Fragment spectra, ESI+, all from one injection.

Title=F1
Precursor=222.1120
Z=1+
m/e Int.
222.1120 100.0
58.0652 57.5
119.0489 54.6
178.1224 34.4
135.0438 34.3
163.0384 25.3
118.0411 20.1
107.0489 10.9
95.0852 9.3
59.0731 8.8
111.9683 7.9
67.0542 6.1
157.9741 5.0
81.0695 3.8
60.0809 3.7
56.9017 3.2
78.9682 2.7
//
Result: The ion is C12H16NO3+. Estimated probability 1.00. Eluted at 7.3 min.
Peak formulas, by exact mass: m/z 58.0652 C3H8N+; m/z 60.0809 C3H10N+; m/z 67.0542 C5H7+; m/z 81.0695 C6H9+; m/z 95.0852 C7H11+; m/z 107.0489 C7H7O+; m/z 118.0411 C8H6O+•; m/z 119.0489 C8H7O+; m/z 135.0438 C8H7O2+; m/z 163.0384 C9H7O3+; m/z 178.1224 C11H16NO+; m/z 222.1120 C12H16NO3+ (precursor)

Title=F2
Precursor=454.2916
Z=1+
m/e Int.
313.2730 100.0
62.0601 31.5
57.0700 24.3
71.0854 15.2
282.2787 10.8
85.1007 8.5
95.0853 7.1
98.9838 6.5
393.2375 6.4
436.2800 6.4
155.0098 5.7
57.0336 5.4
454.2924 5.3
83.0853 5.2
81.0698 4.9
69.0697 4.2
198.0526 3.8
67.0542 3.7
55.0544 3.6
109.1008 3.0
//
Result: Lipid: LPE 16:0 (C21H44NO7P, [M+H]+). The spectrum gives chain length, not branching or attachment site. Eluted at 7.3 min.
Peak formulas, by exact mass: m/z 57.0336 C3H5O+; m/z 57.0700 C4H9+; m/z 62.0601 C2H8NO+; m/z 69.0697 C5H9+; m/z 71.0854 C5H11+; m/z 81.0698 C6H9+; m/z 83.0853 C6H11+; m/z 85.1007 C6H13+; m/z 95.0853 C7H11+; m/z 98.9838 H4O4P+; m/z 155.0098 C3H8O5P+; m/z 282.2787 C18H36NO+; m/z 313.2730 C19H37O3+; m/z 393.2375 C19H38O6P+; m/z 436.2800 C21H43NO6P+; m/z 454.2924 C21H45NO7P+ (precursor)

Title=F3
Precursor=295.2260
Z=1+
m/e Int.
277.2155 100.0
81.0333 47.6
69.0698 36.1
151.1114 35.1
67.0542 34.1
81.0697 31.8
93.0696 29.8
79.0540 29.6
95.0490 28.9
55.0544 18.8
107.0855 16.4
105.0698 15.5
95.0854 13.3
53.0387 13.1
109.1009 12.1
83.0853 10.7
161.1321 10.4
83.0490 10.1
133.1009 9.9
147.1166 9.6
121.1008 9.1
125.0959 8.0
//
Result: The ion is C18H31O3+. Likely class: Fatty Acyls. Estimated probability 1.00. Eluted at 7.4 min.
Peak formulas, by exact mass: m/z 53.0387 C4H5+; m/z 55.0544 C4H7+; m/z 67.0542 C5H7+; m/z 69.0698 C5H9+; m/z 79.0540 C6H7+; m/z 81.0333 C5H5O+; m/z 81.0697 C6H9+; m/z 83.0490 C5H7O+; m/z 83.0853 C6H11+; m/z 93.0696 C7H9+; m/z 95.0490 C6H7O+; m/z 95.0854 C7H11+; m/z 105.0698 C8H9+; m/z 107.0855 C8H11+; m/z 109.1009 C8H13+; m/z 121.1008 C9H13+; m/z 125.0959 C8H13O+; m/z 133.1009 C10H13+; m/z 147.1166 C11H15+; m/z 151.1114 C10H15O+; m/z 161.1321 C12H17+; m/z 277.2155 C18H29O2+

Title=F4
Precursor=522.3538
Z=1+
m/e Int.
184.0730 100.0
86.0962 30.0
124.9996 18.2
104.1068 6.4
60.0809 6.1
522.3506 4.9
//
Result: Lipid: LPC 18:1 (C26H52NO7P, [M+H]+). Eluted at 7.4 min.
Peak formulas, by exact mass: m/z 60.0809 C3H10N+; m/z 86.0962 C5H12N+; m/z 104.1068 C5H14NO+; m/z 124.9996 C2H6O4P+; m/z 184.0730 C5H15NO4P+; m/z 522.3506 C26H53NO7P+ (precursor)

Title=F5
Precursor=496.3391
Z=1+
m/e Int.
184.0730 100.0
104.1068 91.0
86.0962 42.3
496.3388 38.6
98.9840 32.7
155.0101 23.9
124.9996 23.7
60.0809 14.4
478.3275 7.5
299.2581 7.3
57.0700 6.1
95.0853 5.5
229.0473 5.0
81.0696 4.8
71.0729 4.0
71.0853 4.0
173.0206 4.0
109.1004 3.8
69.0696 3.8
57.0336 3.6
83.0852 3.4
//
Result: [M+H]+ of LPC 16:0, C24H50NO7P (rule-based lipid annotation). The spectrum gives chain length, not branching or attachment site. Eluted at 7.4 min.
Peak formulas, by exact mass: m/z 57.0700 C4H9+; m/z 60.0809 C3H10N+; m/z 71.0853 C5H11+; m/z 81.0696 C6H9+; m/z 86.0962 C5H12N+; m/z 95.0853 C7H11+; m/z 98.9840 H4O4P+; m/z 104.1068 C5H14NO+; m/z 124.9996 C2H6O4P+; m/z 155.0101 C3H8O5P+; m/z 173.0206 C3H10O6P+; m/z 184.0730 C5H15NO4P+; m/z 229.0473 C6H14O7P+; m/z 299.2581 C18H35O3+; m/z 478.3275 C24H49NO6P+; m/z 496.3388 C24H51NO7P+ (precursor)

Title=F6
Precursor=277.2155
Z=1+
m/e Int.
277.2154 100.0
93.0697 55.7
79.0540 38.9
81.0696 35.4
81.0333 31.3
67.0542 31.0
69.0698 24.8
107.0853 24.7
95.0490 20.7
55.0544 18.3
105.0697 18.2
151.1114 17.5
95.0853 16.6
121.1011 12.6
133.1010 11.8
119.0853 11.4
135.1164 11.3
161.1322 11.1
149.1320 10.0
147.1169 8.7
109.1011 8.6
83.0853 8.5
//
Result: The ion is C18H29O2+. Estimated probability 1.00. May be an in-source fragment of F3. Eluted at 7.4 min.
Peak formulas, by exact mass: m/z 55.0544 C4H7+; m/z 67.0542 C5H7+; m/z 69.0698 C5H9+; m/z 79.0540 C6H7+; m/z 81.0333 C5H5O+; m/z 81.0696 C6H9+; m/z 83.0853 C6H11+; m/z 93.0697 C7H9+; m/z 95.0490 C6H7O+; m/z 95.0853 C7H11+; m/z 105.0697 C8H9+; m/z 107.0853 C8H11+; m/z 109.1011 C8H13+; m/z 119.0853 C9H11+; m/z 121.1011 C9H13+; m/z 133.1010 C10H13+; m/z 135.1164 C10H15+; m/z 147.1169 C11H15+; m/z 149.1320 C11H17+; m/z 151.1114 C10H15O+; m/z 161.1322 C12H17+; m/z 277.2154 C18H29O2+ (precursor)

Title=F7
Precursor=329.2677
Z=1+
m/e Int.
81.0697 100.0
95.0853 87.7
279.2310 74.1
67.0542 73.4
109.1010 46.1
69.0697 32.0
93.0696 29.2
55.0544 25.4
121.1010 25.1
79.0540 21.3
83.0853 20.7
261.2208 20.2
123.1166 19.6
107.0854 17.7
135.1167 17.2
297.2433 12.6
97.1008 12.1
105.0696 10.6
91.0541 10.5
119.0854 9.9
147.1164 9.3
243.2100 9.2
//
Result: Likely formula C19H36O4 ([M+H]+, ion C19H37O4+). Estimated probability 0.87. Eluted at 7.4 min.
Peak formulas, by exact mass: m/z 55.0544 C4H7+; m/z 67.0542 C5H7+; m/z 69.0697 C5H9+; m/z 79.0540 C6H7+; m/z 81.0697 C6H9+; m/z 83.0853 C6H11+; m/z 91.0541 C7H7+; m/z 93.0696 C7H9+; m/z 95.0853 C7H11+; m/z 97.1008 C7H13+; m/z 105.0696 C8H9+; m/z 107.0854 C8H11+; m/z 109.1010 C8H13+; m/z 119.0854 C9H11+; m/z 121.1010 C9H13+; m/z 123.1166 C9H15+; m/z 135.1167 C10H15+; m/z 147.1164 C11H15+; m/z 243.2100 C18H27+; m/z 261.2208 C18H29O+; m/z 279.2310 C18H31O2+

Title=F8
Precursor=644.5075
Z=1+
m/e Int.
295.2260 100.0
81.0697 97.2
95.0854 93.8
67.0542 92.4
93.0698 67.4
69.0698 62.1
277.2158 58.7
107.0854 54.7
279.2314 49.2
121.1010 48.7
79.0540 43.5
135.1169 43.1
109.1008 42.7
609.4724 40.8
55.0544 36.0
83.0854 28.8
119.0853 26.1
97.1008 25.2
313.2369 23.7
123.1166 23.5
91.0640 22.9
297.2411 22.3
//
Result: Likely formula C36H66O8 ([M+NH4]+, ion C36H70NO8+). Likely class: Fatty Acyls. Estimated probability 0.95. Eluted at 7.4 min.
Peak formulas, by exact mass: m/z 55.0544 C4H7+; m/z 67.0542 C5H7+; m/z 69.0698 C5H9+; m/z 79.0540 C6H7+; m/z 81.0697 C6H9+; m/z 83.0854 C6H11+; m/z 93.0698 C7H9+; m/z 95.0854 C7H11+; m/z 97.1008 C7H13+; m/z 107.0854 C8H11+; m/z 109.1008 C8H13+; m/z 119.0853 C9H11+; m/z 121.1010 C9H13+; m/z 123.1166 C9H15+; m/z 135.1169 C10H15+; m/z 277.2158 C18H29O2+; m/z 279.2314 C18H31O2+; m/z 295.2260 C18H31O3+; m/z 297.2411 C18H33O3+; m/z 313.2369 C18H33O4+; m/z 609.4724 C36H65O7+

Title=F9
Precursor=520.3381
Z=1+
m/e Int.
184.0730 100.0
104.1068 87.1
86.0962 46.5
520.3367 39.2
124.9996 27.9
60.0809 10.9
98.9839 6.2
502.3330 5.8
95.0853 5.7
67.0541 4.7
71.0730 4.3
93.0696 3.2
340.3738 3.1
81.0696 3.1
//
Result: Fragments are those of a lysophosphatidylcholine. Mass fits LPC 18:2, C26H50NO7P, as [M+H]+. Eluted at 7.4 min.
Peak formulas, by exact mass: m/z 60.0809 C3H10N+; m/z 67.0541 C5H7+; m/z 86.0962 C5H12N+; m/z 95.0853 C7H11+; m/z 98.9839 H4O4P+; m/z 104.1068 C5H14NO+; m/z 124.9996 C2H6O4P+; m/z 184.0730 C5H15NO4P+; m/z 520.3367 C26H51NO7P+ (precursor)

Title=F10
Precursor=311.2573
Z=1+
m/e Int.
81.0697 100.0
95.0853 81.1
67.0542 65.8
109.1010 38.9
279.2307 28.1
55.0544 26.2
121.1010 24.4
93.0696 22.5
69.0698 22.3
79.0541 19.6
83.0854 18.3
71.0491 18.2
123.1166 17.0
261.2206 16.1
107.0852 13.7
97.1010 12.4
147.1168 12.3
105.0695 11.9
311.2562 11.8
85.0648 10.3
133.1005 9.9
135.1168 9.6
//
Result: The ion is C19H35O3+. Likely class: Fatty Acyls. Estimated probability 1.00. Eluted at 7.4 min.
Peak formulas, by exact mass: m/z 55.0544 C4H7+; m/z 67.0542 C5H7+; m/z 69.0698 C5H9+; m/z 71.0491 C4H7O+; m/z 79.0541 C6H7+; m/z 81.0697 C6H9+; m/z 83.0854 C6H11+; m/z 85.0648 C5H9O+; m/z 93.0696 C7H9+; m/z 95.0853 C7H11+; m/z 97.1010 C7H13+; m/z 105.0695 C8H9+; m/z 107.0852 C8H11+; m/z 109.1010 C8H13+; m/z 121.1010 C9H13+; m/z 123.1166 C9H15+; m/z 133.1005 C10H13+; m/z 135.1168 C10H15+; m/z 147.1168 C11H15+; m/z 261.2206 C18H29O+; m/z 279.2307 C18H31O2+; m/z 311.2562 C19H35O3+ (precursor)

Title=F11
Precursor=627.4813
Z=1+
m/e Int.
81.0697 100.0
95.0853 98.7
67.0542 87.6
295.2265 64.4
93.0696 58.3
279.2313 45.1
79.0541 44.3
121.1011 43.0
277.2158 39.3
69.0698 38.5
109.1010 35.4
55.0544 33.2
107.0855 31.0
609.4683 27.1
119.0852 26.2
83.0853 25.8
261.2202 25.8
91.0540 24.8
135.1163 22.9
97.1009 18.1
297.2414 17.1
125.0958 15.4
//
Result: The ion is C36H67O8+. Likely class: Fatty Acyls. Estimated probability 0.96. Eluted at 7.4 min.
Peak formulas, by exact mass: m/z 55.0544 C4H7+; m/z 67.0542 C5H7+; m/z 69.0698 C5H9+; m/z 79.0541 C6H7+; m/z 81.0697 C6H9+; m/z 83.0853 C6H11+; m/z 91.0540 C7H7+; m/z 93.0696 C7H9+; m/z 95.0853 C7H11+; m/z 97.1009 C7H13+; m/z 107.0855 C8H11+; m/z 109.1010 C8H13+; m/z 119.0852 C9H11+; m/z 121.1011 C9H13+; m/z 125.0958 C8H13O+; m/z 135.1163 C10H15+; m/z 261.2202 C18H29O+; m/z 277.2158 C18H29O2+; m/z 279.2313 C18H31O2+; m/z 295.2265 C18H31O3+; m/z 297.2414 C18H33O3+

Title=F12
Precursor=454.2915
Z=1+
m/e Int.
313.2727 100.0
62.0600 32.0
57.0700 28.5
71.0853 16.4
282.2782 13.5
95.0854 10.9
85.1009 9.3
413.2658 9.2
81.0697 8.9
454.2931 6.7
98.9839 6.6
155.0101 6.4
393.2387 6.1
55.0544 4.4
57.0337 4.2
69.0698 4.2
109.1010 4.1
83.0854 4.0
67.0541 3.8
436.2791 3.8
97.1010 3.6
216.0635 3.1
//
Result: lysophosphatidylethanolamine; LPE 16:0; C21H44NO7P; [M+H]+. Eluted at 7.4 min.
Peak formulas, by exact mass: m/z 55.0544 C4H7+; m/z 57.0337 C3H5O+; m/z 57.0700 C4H9+; m/z 62.0600 C2H8NO+; m/z 69.0698 C5H9+; m/z 71.0853 C5H11+; m/z 81.0697 C6H9+; m/z 83.0854 C6H11+; m/z 85.1009 C6H13+; m/z 95.0854 C7H11+; m/z 98.9839 H4O4P+; m/z 109.1010 C8H13+; m/z 155.0101 C3H8O5P+; m/z 282.2782 C18H36NO+; m/z 313.2727 C19H37O3+; m/z 393.2387 C19H38O6P+; m/z 413.2658 C19H42O7P+; m/z 454.2931 C21H45NO7P+ (precursor)

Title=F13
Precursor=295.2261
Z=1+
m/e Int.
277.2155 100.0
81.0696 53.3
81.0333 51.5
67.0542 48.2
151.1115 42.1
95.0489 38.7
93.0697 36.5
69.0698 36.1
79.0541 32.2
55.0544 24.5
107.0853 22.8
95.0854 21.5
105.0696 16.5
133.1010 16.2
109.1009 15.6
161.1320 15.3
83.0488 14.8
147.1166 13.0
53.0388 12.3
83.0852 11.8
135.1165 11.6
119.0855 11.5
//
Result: The ion is C18H31O3+. Estimated probability 1.00. Eluted at 7.4 min.
Peak formulas, by exact mass: m/z 53.0388 C4H5+; m/z 55.0544 C4H7+; m/z 67.0542 C5H7+; m/z 69.0698 C5H9+; m/z 79.0541 C6H7+; m/z 81.0333 C5H5O+; m/z 81.0696 C6H9+; m/z 83.0488 C5H7O+; m/z 83.0852 C6H11+; m/z 93.0697 C7H9+; m/z 95.0489 C6H7O+; m/z 95.0854 C7H11+; m/z 105.0696 C8H9+; m/z 107.0853 C8H11+; m/z 109.1009 C8H13+; m/z 119.0855 C9H11+; m/z 133.1010 C10H13+; m/z 135.1165 C10H15+; m/z 147.1166 C11H15+; m/z 151.1115 C10H15O+; m/z 161.1320 C12H17+; m/z 277.2155 C18H29O2+

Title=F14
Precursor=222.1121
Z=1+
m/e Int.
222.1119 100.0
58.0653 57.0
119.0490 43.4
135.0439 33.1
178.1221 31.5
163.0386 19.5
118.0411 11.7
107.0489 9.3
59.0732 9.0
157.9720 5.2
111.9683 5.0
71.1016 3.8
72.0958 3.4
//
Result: The ion is C12H16NO3+. Estimated probability 1.00. Eluted at 7.4 min.
Peak formulas, by exact mass: m/z 58.0653 C3H8N+; m/z 107.0489 C7H7O+; m/z 118.0411 C8H6O+•; m/z 119.0490 C8H7O+; m/z 135.0439 C8H7O2+; m/z 163.0386 C9H7O3+; m/z 178.1221 C11H16NO+; m/z 222.1119 C12H16NO3+ (precursor)

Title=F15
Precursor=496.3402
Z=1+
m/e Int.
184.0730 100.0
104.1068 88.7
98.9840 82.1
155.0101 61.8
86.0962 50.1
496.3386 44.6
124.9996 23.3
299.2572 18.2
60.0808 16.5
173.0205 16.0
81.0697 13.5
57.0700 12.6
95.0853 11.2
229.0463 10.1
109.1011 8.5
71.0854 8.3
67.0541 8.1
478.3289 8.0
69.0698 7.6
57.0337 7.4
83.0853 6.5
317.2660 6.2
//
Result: lysophosphatidylcholine; LPC 16:0; C24H50NO7P; [M+H]+. Eluted at 7.4 min.
Peak formulas, by exact mass: m/z 57.0337 C3H5O+; m/z 57.0700 C4H9+; m/z 60.0808 C3H10N+; m/z 67.0541 C5H7+; m/z 69.0698 C5H9+; m/z 71.0854 C5H11+; m/z 81.0697 C6H9+; m/z 83.0853 C6H11+; m/z 86.0962 C5H12N+; m/z 95.0853 C7H11+; m/z 98.9840 H4O4P+; m/z 104.1068 C5H14NO+; m/z 109.1011 C8H13+; m/z 124.9996 C2H6O4P+; m/z 155.0101 C3H8O5P+; m/z 173.0205 C3H10O6P+; m/z 184.0730 C5H15NO4P+; m/z 229.0463 C6H14O7P+; m/z 299.2572 C18H35O3+; m/z 478.3289 C24H49NO6P+; m/z 496.3386 C24H51NO7P+ (precursor)

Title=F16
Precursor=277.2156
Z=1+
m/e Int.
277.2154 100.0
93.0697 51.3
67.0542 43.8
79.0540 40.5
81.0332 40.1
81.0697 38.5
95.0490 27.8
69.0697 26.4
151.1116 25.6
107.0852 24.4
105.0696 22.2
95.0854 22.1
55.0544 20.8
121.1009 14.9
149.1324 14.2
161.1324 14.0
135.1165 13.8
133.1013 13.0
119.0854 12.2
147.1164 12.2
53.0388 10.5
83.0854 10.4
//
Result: The ion is C18H29O2+. Estimated probability 1.00. Eluted at 7.4 min.
Peak formulas, by exact mass: m/z 53.0388 C4H5+; m/z 55.0544 C4H7+; m/z 67.0542 C5H7+; m/z 69.0697 C5H9+; m/z 79.0540 C6H7+; m/z 81.0332 C5H5O+; m/z 81.0697 C6H9+; m/z 83.0854 C6H11+; m/z 93.0697 C7H9+; m/z 95.0490 C6H7O+; m/z 95.0854 C7H11+; m/z 105.0696 C8H9+; m/z 107.0852 C8H11+; m/z 119.0854 C9H11+; m/z 121.1009 C9H13+; m/z 133.1013 C10H13+; m/z 135.1165 C10H15+; m/z 147.1164 C11H15+; m/z 149.1324 C11H17+; m/z 151.1116 C10H15O+; m/z 161.1324 C12H17+; m/z 277.2154 C18H29O2+ (precursor)

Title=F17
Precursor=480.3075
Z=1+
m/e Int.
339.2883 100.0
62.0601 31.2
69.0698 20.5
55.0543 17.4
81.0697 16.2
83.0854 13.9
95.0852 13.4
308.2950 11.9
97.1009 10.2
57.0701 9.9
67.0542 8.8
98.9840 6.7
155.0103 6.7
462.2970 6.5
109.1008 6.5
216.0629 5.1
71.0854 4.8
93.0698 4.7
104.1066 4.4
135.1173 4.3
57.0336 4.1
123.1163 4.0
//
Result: lysophosphatidylethanolamine; LPE 18:1; C23H46NO7P; [M+H]+. Eluted at 7.4 min.
Peak formulas, by exact mass: m/z 55.0543 C4H7+; m/z 57.0336 C3H5O+; m/z 57.0701 C4H9+; m/z 62.0601 C2H8NO+; m/z 67.0542 C5H7+; m/z 69.0698 C5H9+; m/z 71.0854 C5H11+; m/z 81.0697 C6H9+; m/z 83.0854 C6H11+; m/z 93.0698 C7H9+; m/z 95.0852 C7H11+; m/z 97.1009 C7H13+; m/z 98.9840 H4O4P+; m/z 109.1008 C8H13+; m/z 135.1173 C10H15+; m/z 155.0103 C3H8O5P+; m/z 216.0629 C5H15NO6P+; m/z 308.2950 C20H38NO+; m/z 339.2883 C21H39O3+; m/z 462.2970 C23H45NO6P+

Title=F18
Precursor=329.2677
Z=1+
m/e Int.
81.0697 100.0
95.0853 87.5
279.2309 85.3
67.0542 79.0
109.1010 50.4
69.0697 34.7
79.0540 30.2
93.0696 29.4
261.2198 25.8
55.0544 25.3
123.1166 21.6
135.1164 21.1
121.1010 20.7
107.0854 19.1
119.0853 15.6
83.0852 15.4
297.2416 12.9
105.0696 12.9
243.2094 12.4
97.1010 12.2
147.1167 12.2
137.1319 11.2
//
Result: Likely formula C19H36O4 ([M+H]+, ion C19H37O4+). Estimated probability 0.87. Eluted at 7.4 min.
Peak formulas, by exact mass: m/z 55.0544 C4H7+; m/z 67.0542 C5H7+; m/z 69.0697 C5H9+; m/z 79.0540 C6H7+; m/z 81.0697 C6H9+; m/z 83.0852 C6H11+; m/z 93.0696 C7H9+; m/z 95.0853 C7H11+; m/z 97.1010 C7H13+; m/z 105.0696 C8H9+; m/z 107.0854 C8H11+; m/z 109.1010 C8H13+; m/z 119.0853 C9H11+; m/z 121.1010 C9H13+; m/z 123.1166 C9H15+; m/z 135.1164 C10H15+; m/z 137.1319 C10H17+; m/z 147.1167 C11H15+; m/z 243.2094 C18H27+; m/z 261.2198 C18H29O+; m/z 279.2309 C18H31O2+; m/z 297.2416 C18H33O3+

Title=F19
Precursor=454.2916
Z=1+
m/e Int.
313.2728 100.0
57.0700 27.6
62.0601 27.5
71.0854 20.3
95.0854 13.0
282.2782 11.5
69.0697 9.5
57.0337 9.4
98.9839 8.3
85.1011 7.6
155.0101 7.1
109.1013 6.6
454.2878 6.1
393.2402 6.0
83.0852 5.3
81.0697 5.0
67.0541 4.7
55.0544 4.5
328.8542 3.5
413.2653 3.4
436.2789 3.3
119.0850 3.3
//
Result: Level 3: LPE 16:0 | C21H44NO7P | [M+H]+. Eluted at 7.5 min.
Peak formulas, by exact mass: m/z 55.0544 C4H7+; m/z 57.0337 C3H5O+; m/z 57.0700 C4H9+; m/z 62.0601 C2H8NO+; m/z 67.0541 C5H7+; m/z 69.0697 C5H9+; m/z 71.0854 C5H11+; m/z 81.0697 C6H9+; m/z 83.0852 C6H11+; m/z 85.1011 C6H13+; m/z 95.0854 C7H11+; m/z 98.9839 H4O4P+; m/z 109.1013 C8H13+; m/z 155.0101 C3H8O5P+; m/z 282.2782 C18H36NO+; m/z 313.2728 C19H37O3+; m/z 393.2402 C19H38O6P+; m/z 454.2878 C21H45NO7P+ (precursor)

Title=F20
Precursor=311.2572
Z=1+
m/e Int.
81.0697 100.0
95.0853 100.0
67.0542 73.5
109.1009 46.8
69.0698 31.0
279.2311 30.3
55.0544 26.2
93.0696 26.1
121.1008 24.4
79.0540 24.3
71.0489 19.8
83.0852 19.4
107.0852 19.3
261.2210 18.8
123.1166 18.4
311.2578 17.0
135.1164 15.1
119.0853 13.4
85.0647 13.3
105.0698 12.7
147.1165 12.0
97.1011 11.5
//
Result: The ion is C19H35O3+. Likely class: Fatty Acyls. Estimated probability 1.00. Eluted at 7.5 min.
Peak formulas, by exact mass: m/z 55.0544 C4H7+; m/z 67.0542 C5H7+; m/z 69.0698 C5H9+; m/z 71.0489 C4H7O+; m/z 79.0540 C6H7+; m/z 81.0697 C6H9+; m/z 83.0852 C6H11+; m/z 85.0647 C5H9O+; m/z 93.0696 C7H9+; m/z 95.0853 C7H11+; m/z 97.1011 C7H13+; m/z 105.0698 C8H9+; m/z 107.0852 C8H11+; m/z 109.1009 C8H13+; m/z 119.0853 C9H11+; m/z 121.1008 C9H13+; m/z 123.1166 C9H15+; m/z 135.1164 C10H15+; m/z 147.1165 C11H15+; m/z 261.2210 C18H29O+; m/z 279.2311 C18H31O2+; m/z 311.2578 C19H35O3+ (precursor)

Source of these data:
Sample origin: Mus musculus
Acquired on: Q Exactive
Study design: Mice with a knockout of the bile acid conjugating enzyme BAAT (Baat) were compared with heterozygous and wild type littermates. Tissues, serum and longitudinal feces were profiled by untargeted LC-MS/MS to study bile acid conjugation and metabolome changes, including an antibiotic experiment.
Genotype: wild type
Material: feces
Extract: 70% methanol
Study: BAAT knockout mouse metabolome
Tags: Mouse, bile acid, BAAT
Repository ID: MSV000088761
